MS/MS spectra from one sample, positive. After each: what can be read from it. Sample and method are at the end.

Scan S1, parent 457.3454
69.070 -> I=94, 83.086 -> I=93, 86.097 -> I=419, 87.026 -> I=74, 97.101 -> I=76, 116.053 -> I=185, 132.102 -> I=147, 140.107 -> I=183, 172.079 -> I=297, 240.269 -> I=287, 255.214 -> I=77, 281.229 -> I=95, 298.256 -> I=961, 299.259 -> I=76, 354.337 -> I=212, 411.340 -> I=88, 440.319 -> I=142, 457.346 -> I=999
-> Likely formula C25H48N2O3S ([M+H]+, ion C25H49N2O3S+). Likely class: Carboxylic acids and derivatives. Elutes at 6.1 min.
Fragment ions: 69.070 C5H9+; 83.086 C6H11+; 86.097 C5H12N+; 87.026 C4H7S+; 97.101 C7H13+; 116.053 C5H10NS+; 132.102 C6H14NO2+; 140.107 C8H14NO+; 172.079 C8H14NOS+; 240.269 C16H34N+; 255.214 C16H31S+; 281.229 C18H33S+; 298.256 C18H36NS+; 354.337 C22H44NO2+; 411.340 C24H47N2OS+ loss of CH2O2; 440.319 C25H46NO3S+ loss of NH3; 457.346 C25H49N2O3S+ (precursor)

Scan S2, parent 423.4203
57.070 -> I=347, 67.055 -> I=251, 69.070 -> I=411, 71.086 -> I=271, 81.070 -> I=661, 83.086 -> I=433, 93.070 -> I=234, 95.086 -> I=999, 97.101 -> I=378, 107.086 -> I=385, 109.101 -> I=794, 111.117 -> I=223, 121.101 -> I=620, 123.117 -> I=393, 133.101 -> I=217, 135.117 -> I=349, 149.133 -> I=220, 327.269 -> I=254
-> Likely formula C28H54O2 ([M+H]+, ion C28H55O2+). Elutes at 6.2 min.
Fragment ions: 57.070 C4H9+; 67.055 C5H7+; 69.070 C5H9+; 71.086 C5H11+; 81.070 C6H9+; 83.086 C6H11+; 93.070 C7H9+; 95.086 C7H11+; 97.101 C7H13+; 107.086 C8H11+; 109.101 C8H13+; 111.117 C8H15+; 123.117 C9H15+; 135.117 C10H15+; 149.133 C11H17+

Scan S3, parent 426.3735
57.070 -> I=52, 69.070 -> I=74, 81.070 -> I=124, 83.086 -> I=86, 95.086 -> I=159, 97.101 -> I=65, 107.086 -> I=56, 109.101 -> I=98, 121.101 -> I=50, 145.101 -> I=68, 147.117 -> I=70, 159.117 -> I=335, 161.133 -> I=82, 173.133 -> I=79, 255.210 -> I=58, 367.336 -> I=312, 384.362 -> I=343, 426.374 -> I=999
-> Best ion formula, uncertain: C29H48NO+. Likely class: Steroids and steroid derivatives. Elutes at 6.9 min.
Fragment ions: 57.070 C4H9+; 69.070 C5H9+; 81.070 C6H9+; 83.086 C6H11+; 95.086 C7H11+; 97.101 C7H13+; 107.086 C8H11+; 109.101 C8H13+; 145.101 C11H13+; 147.117 C11H15+; 159.117 C12H15+; 161.133 C12H17+; 173.133 C13H17+; 255.210 C19H27+; 367.336 C27H43+ loss of C2H5NO; 384.362 C27H46N+ loss of C2H2O; 426.374 C29H48NO+ (precursor)
Ranked candidates: CC(=O)NC1CCC2(C)C(=CC=C3C2CCC2(C)C3CCC2C(C)CCCC(C)C)C1 as [M+H]+: 7%; CC(=O)NC1CC2C3CCC(C(C)CCCC(C)C)C3(C)CCC2C2(C)CCC(O)CC12O as [M+H-2H2O]+: 4%; not listed: 89%

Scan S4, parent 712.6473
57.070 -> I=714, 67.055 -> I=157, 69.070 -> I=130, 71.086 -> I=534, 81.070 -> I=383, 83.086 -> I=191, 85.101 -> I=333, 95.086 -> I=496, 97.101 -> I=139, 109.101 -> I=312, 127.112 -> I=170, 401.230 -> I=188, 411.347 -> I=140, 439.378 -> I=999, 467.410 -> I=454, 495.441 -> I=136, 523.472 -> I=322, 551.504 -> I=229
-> triacylglycerol; TG 40:0; C43H82O6; [M+NH4]+. Sum composition; the individual chains are not resolved. Elutes at 7.5 min.
Fragment ions: 57.070 C4H9+; 67.055 C5H7+; 69.070 C5H9+; 71.086 C5H11+; 81.070 C6H9+; 83.086 C6H11+; 85.101 C6H13+; 95.086 C7H11+; 97.101 C7H13+; 109.101 C8H13+; 127.112 C8H15O+; 411.347 C25H47O4+; 439.378 C27H51O4+; 467.410 C29H55O4+; 495.441 C31H59O4+; 523.472 C33H63O4+; 551.504 C35H67O4+

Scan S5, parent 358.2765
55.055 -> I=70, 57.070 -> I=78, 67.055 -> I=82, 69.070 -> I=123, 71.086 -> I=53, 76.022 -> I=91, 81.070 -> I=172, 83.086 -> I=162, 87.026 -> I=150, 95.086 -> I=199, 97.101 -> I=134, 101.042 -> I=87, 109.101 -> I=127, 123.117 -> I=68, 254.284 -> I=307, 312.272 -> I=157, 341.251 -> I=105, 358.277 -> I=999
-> Likely formula C20H39NO2S ([M+H]+, ion C20H40NO2S+). Elutes at 5.9 min.
Fragment ions: 55.055 C4H7+; 57.070 C4H9+; 67.055 C5H7+; 69.070 C5H9+; 71.086 C5H11+; 76.022 C2H6NS+; 81.070 C6H9+; 83.086 C6H11+; 87.026 C4H7S+; 95.086 C7H11+; 97.101 C7H13+; 101.042 C5H9S+; 109.101 C8H13+; 123.117 C9H15+; 254.284 C17H36N+; 312.272 C19H38NS+ loss of CH2O2; 341.251 C20H37O2S+ loss of NH3; 358.277 C20H40NO2S+ (precursor)
Ranked candidates for C20H39NO2S [M+H]+: CCCCCCCCCCCCCCCCC1NC(C(=O)O)CS1 (in silico): 23%; not listed: 77%

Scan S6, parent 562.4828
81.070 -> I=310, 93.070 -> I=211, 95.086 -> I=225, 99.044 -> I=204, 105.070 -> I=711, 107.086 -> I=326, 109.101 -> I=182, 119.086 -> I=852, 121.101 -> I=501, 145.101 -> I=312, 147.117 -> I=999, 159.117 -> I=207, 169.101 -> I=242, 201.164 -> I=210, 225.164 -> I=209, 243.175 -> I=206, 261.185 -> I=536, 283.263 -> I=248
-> Likely formula C35H60O4 ([M+NH4]+, ion C35H64NO4+). Elutes at 7.1 min.
Fragment ions: 81.070 C6H9+; 93.070 C7H9+; 95.086 C7H11+; 99.044 C5H7O2+; 105.070 C8H9+; 107.086 C8H11+; 109.101 C8H13+; 119.086 C9H11+; 145.101 C11H13+; 147.117 C11H15+; 159.117 C12H15+; 169.101 C13H13+; 201.164 C15H21+; 225.164 C17H21+; 243.175 C17H23O+; 261.185 C17H25O2+; 283.263 C18H35O2+

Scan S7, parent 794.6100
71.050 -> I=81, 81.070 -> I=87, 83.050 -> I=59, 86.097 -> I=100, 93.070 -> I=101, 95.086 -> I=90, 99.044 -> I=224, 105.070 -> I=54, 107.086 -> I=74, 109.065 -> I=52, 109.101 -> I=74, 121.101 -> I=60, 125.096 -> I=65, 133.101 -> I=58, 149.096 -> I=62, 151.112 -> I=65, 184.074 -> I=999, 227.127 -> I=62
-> Level 3: PC O-38:5 | C46H84NO7P | [M+H]+. Elutes at 6.9 min.
Fragment ions: 71.050 C4H7O+; 81.070 C6H9+; 83.050 C5H7O+; 86.097 C5H12N+; 93.070 C7H9+; 95.086 C7H11+; 99.044 C5H7O2+; 105.070 C8H9+; 107.086 C8H11+; 109.065 C7H9O+; 109.101 C8H13+; 149.096 C10H13O+; 151.112 C10H15O+; 184.074 C5H15NO4P+; 227.127 C12H19O4+

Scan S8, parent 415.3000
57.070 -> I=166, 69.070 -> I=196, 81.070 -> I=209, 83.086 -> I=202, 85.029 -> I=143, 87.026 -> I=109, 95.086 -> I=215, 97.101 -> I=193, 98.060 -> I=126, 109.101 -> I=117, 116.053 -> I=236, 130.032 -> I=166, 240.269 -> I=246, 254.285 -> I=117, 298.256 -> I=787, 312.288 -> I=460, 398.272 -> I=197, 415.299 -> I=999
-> Likely formula C22H42N2O3S ([M+H]+, ion C22H43N2O3S+). Likely class: Carboxylic acids and derivatives. Elutes at 5.8 min.
Fragment ions: 57.070 C4H9+; 69.070 C5H9+; 81.070 C6H9+; 83.086 C6H11+; 85.029 C4H5O2+; 87.026 C4H7S+; 95.086 C7H11+; 97.101 C7H13+; 98.060 C5H8NO+; 109.101 C8H13+; 116.053 C5H10NS+; 130.032 C5H8NOS+; 240.269 C16H34N+; 254.285 C17H36N+; 298.256 C18H36NS+; 398.272 C22H40NO3S+ loss of NH3; 415.299 C22H43N2O3S+ (precursor)
Ranked candidates for C22H42N2O3S [M+H]+: CCCCCCCCCCCCCCCC1NC(C(=O)NC(C)C(=O)O)CS1 (in silico): 17%; not listed: 83%

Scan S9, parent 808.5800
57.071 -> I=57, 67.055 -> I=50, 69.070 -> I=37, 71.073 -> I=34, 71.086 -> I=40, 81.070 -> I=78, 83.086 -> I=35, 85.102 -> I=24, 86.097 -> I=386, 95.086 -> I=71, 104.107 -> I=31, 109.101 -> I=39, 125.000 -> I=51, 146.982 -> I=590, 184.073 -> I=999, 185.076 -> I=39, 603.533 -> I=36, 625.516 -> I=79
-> Best ion formula, uncertain: C44H84NNaO8P+. Likely class: Glycerophospholipids. Elutes at 7.7 min.
Fragment ions: 57.071 C4H9+; 67.055 C5H7+; 81.070 C6H9+; 86.097 C5H12N+; 95.086 C7H11+; 146.982 C2H5NaO4P+

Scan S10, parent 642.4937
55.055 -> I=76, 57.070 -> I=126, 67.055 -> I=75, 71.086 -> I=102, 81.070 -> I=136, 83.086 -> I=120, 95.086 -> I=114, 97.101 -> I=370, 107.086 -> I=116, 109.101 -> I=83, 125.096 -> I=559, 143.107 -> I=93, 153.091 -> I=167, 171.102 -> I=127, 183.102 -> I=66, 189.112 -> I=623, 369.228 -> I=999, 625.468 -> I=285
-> Likely formula C36H64O8 ([M+NH4]+, ion C36H68NO8+). Another ion of the same compound would help confirm this. Elutes at 6.9 min.
Fragment ions: 55.055 C4H7+; 57.070 C4H9+; 67.055 C5H7+; 71.086 C5H11+; 81.070 C6H9+; 83.086 C6H11+; 95.086 C7H11+; 97.101 C7H13+; 107.086 C8H11+; 109.101 C8H13+; 143.107 C8H15O2+; 153.091 C9H13O2+; 171.102 C9H15O3+; 183.102 C10H15O3+; 189.112 C9H17O4+; 369.228 C20H33O6+; 625.468 C36H65O8+ loss of NH3

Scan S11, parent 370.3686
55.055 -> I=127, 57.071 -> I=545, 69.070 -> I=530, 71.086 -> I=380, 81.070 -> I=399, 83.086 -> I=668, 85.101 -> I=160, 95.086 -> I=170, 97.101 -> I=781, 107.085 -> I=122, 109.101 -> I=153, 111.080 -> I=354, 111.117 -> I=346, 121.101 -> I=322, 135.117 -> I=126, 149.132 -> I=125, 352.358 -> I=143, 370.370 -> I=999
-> Composition C23H48NO2+; not identified further. Likely class: Fatty Acyls. Elutes at 6.4 min.
Fragment ions: 55.055 C4H7+; 57.071 C4H9+; 69.070 C5H9+; 71.086 C5H11+; 81.070 C6H9+; 83.086 C6H11+; 85.101 C6H13+; 95.086 C7H11+; 97.101 C7H13+; 107.085 C8H11+; 109.101 C8H13+; 111.080 C7H11O+; 111.117 C8H15+; 135.117 C10H15+; 149.132 C11H17+; 352.358 C23H46NO+ loss of H2O; 370.370 C23H48NO2+ (precursor)

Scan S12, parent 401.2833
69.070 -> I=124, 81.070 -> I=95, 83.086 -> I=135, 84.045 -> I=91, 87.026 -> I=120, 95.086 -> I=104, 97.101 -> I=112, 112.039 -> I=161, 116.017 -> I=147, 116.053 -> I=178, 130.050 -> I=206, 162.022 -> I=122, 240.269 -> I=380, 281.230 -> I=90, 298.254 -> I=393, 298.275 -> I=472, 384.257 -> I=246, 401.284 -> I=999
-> Likely formula C21H40N2O3S ([M+H]+, ion C21H41N2O3S+). Likely class: Carboxylic acids and derivatives. Elutes at 5.7 min.
Fragment ions: 69.070 C5H9+; 81.070 C6H9+; 83.086 C6H11+; 84.045 C4H6NO+; 87.026 C4H7S+; 95.086 C7H11+; 97.101 C7H13+; 112.039 C5H6NO2+; 116.017 C4H6NOS+; 116.053 C5H10NS+; 130.050 C5H8NO3+; 162.022 C5H8NO3S+; 240.269 C16H34N+; 281.230 C18H33S+; 298.254 C21H32N+; 298.275 C18H36NO2+; 384.257 C21H38NO3S+ loss of NH3; 401.284 C21H41N2O3S+ (precursor)
Ranked candidates for C21H40N2O3S [M+H]+: CCCCCCCCCCCCCCCC1NC(C(=O)NCC(=O)O)CS1 (in silico): 19%; not listed: 81%

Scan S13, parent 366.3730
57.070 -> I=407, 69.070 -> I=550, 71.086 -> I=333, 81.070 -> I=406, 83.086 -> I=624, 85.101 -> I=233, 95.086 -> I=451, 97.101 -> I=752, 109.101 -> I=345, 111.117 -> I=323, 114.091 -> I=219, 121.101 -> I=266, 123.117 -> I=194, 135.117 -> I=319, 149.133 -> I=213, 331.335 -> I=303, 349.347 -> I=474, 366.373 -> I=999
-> Composition C24H48NO+; not identified further. Likely class: Fatty Acyls. Elutes at 6.6 min.
Fragment ions: 57.070 C4H9+; 69.070 C5H9+; 71.086 C5H11+; 81.070 C6H9+; 83.086 C6H11+; 85.101 C6H13+; 95.086 C7H11+; 97.101 C7H13+; 109.101 C8H13+; 111.117 C8H15+; 114.091 C6H12NO+; 123.117 C9H15+; 135.117 C10H15+; 149.133 C11H17+; 331.335 C24H43+ loss of H2O + NH3; 349.347 C24H45O+ loss of NH3; 366.373 C24H48NO+ (precursor)

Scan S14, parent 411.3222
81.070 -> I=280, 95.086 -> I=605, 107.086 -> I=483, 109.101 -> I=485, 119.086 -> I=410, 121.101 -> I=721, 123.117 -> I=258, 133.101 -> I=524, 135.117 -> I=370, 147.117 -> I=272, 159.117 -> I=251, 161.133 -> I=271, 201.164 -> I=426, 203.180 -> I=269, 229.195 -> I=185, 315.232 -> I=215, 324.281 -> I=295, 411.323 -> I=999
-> Level 4: C23H43N2O4+. Elutes at 5.8 min.
Fragment ions: 81.070 C6H9+; 95.086 C7H11+; 107.086 C8H11+; 109.101 C8H13+; 119.086 C9H11+; 123.117 C9H15+; 135.117 C10H15+; 147.117 C11H15+; 159.117 C12H15+; 161.133 C12H17+; 201.164 C15H21+; 203.180 C15H23+; 315.232 C21H31O2+ loss of C2H12N2O2; 411.323 C23H43N2O4+ (precursor)

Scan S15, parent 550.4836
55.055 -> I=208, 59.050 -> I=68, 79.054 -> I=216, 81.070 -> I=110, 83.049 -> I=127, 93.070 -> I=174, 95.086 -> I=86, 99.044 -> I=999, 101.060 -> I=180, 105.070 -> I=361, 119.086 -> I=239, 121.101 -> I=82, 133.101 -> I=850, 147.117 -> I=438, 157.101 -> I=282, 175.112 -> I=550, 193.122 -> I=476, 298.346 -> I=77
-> Best ion formula, uncertain: C34H64NO4+. Another ion of the same compound would help confirm this. Elutes at 7.5 min.
Fragment ions: 55.055 C4H7+; 59.050 C3H7O+; 79.054 C6H7+; 81.070 C6H9+; 83.049 C5H7O+; 93.070 C7H9+; 95.086 C7H11+; 99.044 C5H7O2+; 101.060 C5H9O2+; 105.070 C8H9+; 119.086 C9H11+; 147.117 C11H15+; 157.101 C12H13+; 175.112 C12H15O+; 193.122 C12H17O2+; 298.346 C20H44N+

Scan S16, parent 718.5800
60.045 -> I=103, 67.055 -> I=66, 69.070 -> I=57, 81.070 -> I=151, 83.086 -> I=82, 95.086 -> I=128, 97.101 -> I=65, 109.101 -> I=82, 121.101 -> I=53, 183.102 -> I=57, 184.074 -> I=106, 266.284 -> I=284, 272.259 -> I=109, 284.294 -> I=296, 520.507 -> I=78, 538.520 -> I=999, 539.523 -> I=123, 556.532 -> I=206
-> Likely formula C40H79NO9 ([M+H]+, ion C40H80NO9+). Elutes at 6.9 min.
Fragment ions: 60.045 C2H6NO+; 67.055 C5H7+; 69.070 C5H9+; 81.070 C6H9+; 83.086 C6H11+; 95.086 C7H11+; 97.101 C7H13+; 109.101 C8H13+; 183.102 C10H15O3+; 184.074 C9H12O4+•; 266.284 C18H36N+; 272.259 C16H34NO2+; 284.294 C18H38NO+; 520.507 C34H66NO2+; 538.520 C34H68NO3+; 556.532 C34H70NO4+

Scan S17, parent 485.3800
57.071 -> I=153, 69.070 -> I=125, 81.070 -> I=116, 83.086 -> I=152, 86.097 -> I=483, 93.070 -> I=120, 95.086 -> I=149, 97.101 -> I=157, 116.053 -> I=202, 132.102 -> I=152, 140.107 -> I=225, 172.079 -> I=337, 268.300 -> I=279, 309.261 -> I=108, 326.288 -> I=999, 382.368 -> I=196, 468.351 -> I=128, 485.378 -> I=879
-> Likely formula C27H52N2O3S ([M+H]+, ion C27H53N2O3S+). Likely class: Carboxylic acids and derivatives. Elutes at 6.5 min.
Fragment ions: 57.071 C4H9+; 69.070 C5H9+; 81.070 C6H9+; 83.086 C6H11+; 86.097 C5H12N+; 93.070 C7H9+; 95.086 C7H11+; 97.101 C7H13+; 116.053 C5H10NS+; 132.102 C6H14NO2+; 140.107 C8H14NO+; 172.079 C8H14NOS+; 268.300 C18H38N+; 309.261 C20H37S+; 326.288 C20H40NS+; 382.368 C24H48NO2+; 468.351 C27H50NO3S+ loss of NH3; 485.378 C27H53N2O3S+ (precursor)

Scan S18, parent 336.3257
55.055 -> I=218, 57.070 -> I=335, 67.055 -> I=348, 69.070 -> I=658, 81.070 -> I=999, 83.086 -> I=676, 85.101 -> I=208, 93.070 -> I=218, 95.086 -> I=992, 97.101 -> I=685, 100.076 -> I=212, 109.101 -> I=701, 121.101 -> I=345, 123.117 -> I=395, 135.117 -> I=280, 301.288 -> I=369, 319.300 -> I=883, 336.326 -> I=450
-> Likely formula C22H41NO ([M+H]+, ion C22H42NO+). Elutes at 5.9 min.
Fragment ions: 55.055 C4H7+; 57.070 C4H9+; 67.055 C5H7+; 69.070 C5H9+; 81.070 C6H9+; 83.086 C6H11+; 85.101 C6H13+; 93.070 C7H9+; 95.086 C7H11+; 97.101 C7H13+; 100.076 C5H10NO+; 109.101 C8H13+; 123.117 C9H15+; 135.117 C10H15+; 301.288 C22H37+ loss of H2O + NH3; 319.300 C22H39O+ loss of NH3; 336.326 C22H42NO+ (precursor)

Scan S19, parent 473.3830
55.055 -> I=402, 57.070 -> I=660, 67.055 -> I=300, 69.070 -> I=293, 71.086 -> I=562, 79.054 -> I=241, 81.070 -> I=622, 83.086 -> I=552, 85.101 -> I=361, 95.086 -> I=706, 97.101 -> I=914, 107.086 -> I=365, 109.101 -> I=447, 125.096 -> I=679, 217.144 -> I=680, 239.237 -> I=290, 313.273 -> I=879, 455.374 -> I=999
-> Composition C27H53O6+; not identified further. Another ion of the same compound would help confirm this. Elutes at 5.8 min.
Fragment ions: 55.055 C4H7+; 57.070 C4H9+; 67.055 C5H7+; 69.070 C5H9+; 71.086 C5H11+; 79.054 C6H7+; 81.070 C6H9+; 83.086 C6H11+; 85.101 C6H13+; 95.086 C7H11+; 97.101 C7H13+; 107.086 C8H11+; 109.101 C8H13+; 217.144 C11H21O4+; 239.237 C16H31O+; 313.273 C19H37O3+; 455.374 C27H51O5+ loss of H2O

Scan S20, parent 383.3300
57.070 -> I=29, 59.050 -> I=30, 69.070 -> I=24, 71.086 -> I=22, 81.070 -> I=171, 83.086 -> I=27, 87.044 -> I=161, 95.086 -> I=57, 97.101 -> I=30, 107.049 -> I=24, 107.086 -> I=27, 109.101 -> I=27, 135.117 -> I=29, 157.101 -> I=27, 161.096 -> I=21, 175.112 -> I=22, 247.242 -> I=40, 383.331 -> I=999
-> Composition C27H43O+; not identified further. Likely class: Steroids and steroid derivatives. Elutes at 6.8 min.
Fragment ions: 57.070 C4H9+; 59.050 C3H7O+; 69.070 C5H9+; 71.086 C5H11+; 81.070 C6H9+; 83.086 C6H11+; 95.086 C7H11+; 97.101 C7H13+; 107.049 C7H7O+; 107.086 C8H11+; 109.101 C8H13+; 135.117 C10H15+; 157.101 C12H13+; 161.096 C11H13O+; 175.112 C12H15O+; 247.242 C18H31+; 383.331 C27H43O+ (precursor)
Ranked candidates for C27H42O [M+H]+: 3,5-cholestadien-7-one, CC(C)CCCC(C)C1CCC2C3C(=O)C=C4C=CCCC4(C)C3CCC12C: 21%; Cholest-4,6-Dien-3-One, CC(C)CCCC(C)C1CCC2C3C=CC4=CC(=O)CCC4(C)C3CCC12C: 10%; not listed: 69%

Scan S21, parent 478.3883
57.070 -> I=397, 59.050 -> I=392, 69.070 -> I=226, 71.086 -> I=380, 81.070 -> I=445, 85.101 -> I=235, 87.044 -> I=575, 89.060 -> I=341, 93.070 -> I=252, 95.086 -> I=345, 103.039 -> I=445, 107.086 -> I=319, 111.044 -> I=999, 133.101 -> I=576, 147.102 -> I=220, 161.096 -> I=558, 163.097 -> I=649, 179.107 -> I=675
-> Composition C29H52NO4+; not identified further. Elutes at 6.1 min.
Fragment ions: 57.070 C4H9+; 59.050 C3H7O+; 69.070 C5H9+; 71.086 C5H11+; 81.070 C6H9+; 85.101 C6H13+; 87.044 C4H7O2+; 93.070 C7H9+; 95.086 C7H11+; 103.039 C4H7O3+; 107.086 C8H11+; 111.044 C6H7O2+; 147.102 C7H15O3+; 161.096 C11H13O+; 163.097 C7H15O4+; 179.107 C11H15O2+

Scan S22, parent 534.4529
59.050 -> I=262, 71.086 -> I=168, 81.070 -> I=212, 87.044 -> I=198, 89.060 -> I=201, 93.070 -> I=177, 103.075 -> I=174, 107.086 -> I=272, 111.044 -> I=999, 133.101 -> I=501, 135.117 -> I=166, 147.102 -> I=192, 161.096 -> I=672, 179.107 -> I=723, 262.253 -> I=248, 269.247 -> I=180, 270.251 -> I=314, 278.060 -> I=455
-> Composition C33H60NO4+; not identified further. Elutes at 6.8 min.
Fragment ions: 59.050 C3H7O+; 71.086 C5H11+; 81.070 C6H9+; 87.044 C4H7O2+; 93.070 C7H9+; 103.075 C5H11O2+; 107.086 C8H11+; 111.044 C6H7O2+; 135.117 C10H15+; 147.102 C7H15O3+; 161.096 C11H13O+; 179.107 C11H15O2+; 262.253 C18H32N+; 269.247 C17H33O2+

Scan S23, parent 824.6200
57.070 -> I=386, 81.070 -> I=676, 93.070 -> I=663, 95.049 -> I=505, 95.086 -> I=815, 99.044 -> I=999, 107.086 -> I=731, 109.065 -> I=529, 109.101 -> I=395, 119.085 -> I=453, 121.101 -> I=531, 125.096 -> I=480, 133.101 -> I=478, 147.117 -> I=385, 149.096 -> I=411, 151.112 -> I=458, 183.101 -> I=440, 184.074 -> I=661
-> The ion is best explained as C47H87NO8P+. Elutes at 7.0 min.
Fragment ions: 57.070 C4H9+; 81.070 C6H9+; 93.070 C7H9+; 95.049 C6H7O+; 95.086 C7H11+; 99.044 C5H7O2+; 107.086 C8H11+; 109.065 C7H9O+; 109.101 C8H13+; 119.085 C9H11+; 147.117 C11H15+; 149.096 C10H13O+; 151.112 C10H15O+; 183.101 C10H15O3+; 184.074 C5H15NO4P+

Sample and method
Organism or sample type: Homo sapiens
Mass spectrometer: Q Exactive
Sample metadata: extract: ethanol-water (9:1); clinical group: healthy; material: vagina; method: C18 positive ESI, Q Exactive
Project: Amerindians UrbanizationGradient
MassIVE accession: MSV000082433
